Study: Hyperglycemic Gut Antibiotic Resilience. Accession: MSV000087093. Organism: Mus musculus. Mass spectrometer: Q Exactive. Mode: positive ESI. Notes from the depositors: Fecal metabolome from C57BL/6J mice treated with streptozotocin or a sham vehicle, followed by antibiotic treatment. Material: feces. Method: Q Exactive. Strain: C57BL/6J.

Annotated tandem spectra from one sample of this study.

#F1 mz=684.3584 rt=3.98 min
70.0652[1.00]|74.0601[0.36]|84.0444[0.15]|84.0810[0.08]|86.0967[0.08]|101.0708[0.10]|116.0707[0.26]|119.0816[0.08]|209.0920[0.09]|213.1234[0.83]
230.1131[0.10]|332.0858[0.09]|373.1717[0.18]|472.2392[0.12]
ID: Likely formula C30H49N7O11 ([M+H]+, ion C30H50N7O11+).
Fragment ions: 70.0652 = C4H8N+; 74.0601 = C3H8NO+; 84.0444 = C4H6NO+; 84.0810 = C5H10N+; 86.0967 = C5H12N+; 101.0708 = C4H9N2O+; 116.0707 = C5H10NO2+; 119.0816 = C4H11N2O2+; 209.0920 = C10H13N2O3+; 213.1234 = C10H17N2O3+; 230.1131 = C9H16N3O4+; 472.2392 = C20H34N5O8+
Candidates for C30H49N7O11 [M+H]+, with the chance of each: 20% CC(=O)NC(C(=O)NC(C(=O)NC(CCC(N)=O)C(=O)NC(C(=O)N1CCCC1C(=O)N1CCCC1C(=O)O)C(C)C)C(C)O)C(C)O (in silico); 80% something else

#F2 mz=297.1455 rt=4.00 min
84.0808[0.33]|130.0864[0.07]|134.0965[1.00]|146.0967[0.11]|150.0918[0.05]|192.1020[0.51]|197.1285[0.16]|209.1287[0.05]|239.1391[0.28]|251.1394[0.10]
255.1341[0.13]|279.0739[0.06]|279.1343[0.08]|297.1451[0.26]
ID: Likely formula C14H20N2O5 ([M+H]+, ion C14H21N2O5+). Likely class: Carboxylic acids and derivatives.
Fragment ions: 84.0808 = C5H10N+; 130.0864 = C6H12NO2+; 134.0965 = C9H12N+; 146.0967 = C10H12N+; 150.0918 = C9H12NO+; 192.1020 = C11H14NO2+; 197.1285 = C10H17N2O2+; 209.1287 = C11H17N2O2+ (C3H4O3 lost); 239.1391 = C12H19N2O3+ (C2H2O2 lost); 251.1394 = C13H19N2O3+ (CH2O2 lost); 255.1341 = C12H19N2O4+ (C2H2O lost); 279.1343 = C14H19N2O4+ (H2O lost); 297.1451 = C14H21N2O5+ precursor

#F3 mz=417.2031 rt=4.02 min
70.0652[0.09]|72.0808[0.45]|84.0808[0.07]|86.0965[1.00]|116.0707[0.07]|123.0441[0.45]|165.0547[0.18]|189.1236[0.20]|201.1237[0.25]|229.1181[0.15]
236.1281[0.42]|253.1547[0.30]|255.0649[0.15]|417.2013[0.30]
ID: Likely formula C22H28N2O6 ([M+H]+, ion C22H29N2O6+). Likely class: Phenols.
Fragment ions: 70.0652 = C4H8N+; 72.0808 = C4H10N+; 84.0808 = C5H10N+; 86.0965 = C5H12N+; 116.0707 = C5H10NO2+; 123.0441 = C7H7O2+; 165.0547 = C9H9O3+; 189.1236 = C8H17N2O3+; 201.1237 = C9H17N2O3+; 229.1181 = C10H17N2O4+; 236.1281 = C13H18NO3+; 253.1547 = C13H21N2O3+; 255.0649 = C15H11O4+; 417.2013 = C22H29N2O6+ precursor
Candidates for C22H28N2O6 [M+H]+, with the chance of each: 12% O=C(CCc1ccc(O)c(O)c1)NCCCCNC(=O)CCc1ccc(O)c(O)c1 (in silico); 7% O=C(CCc1ccc(O)cc1O)NCCCCNC(=O)CCc1ccc(O)cc1O; 81% something else
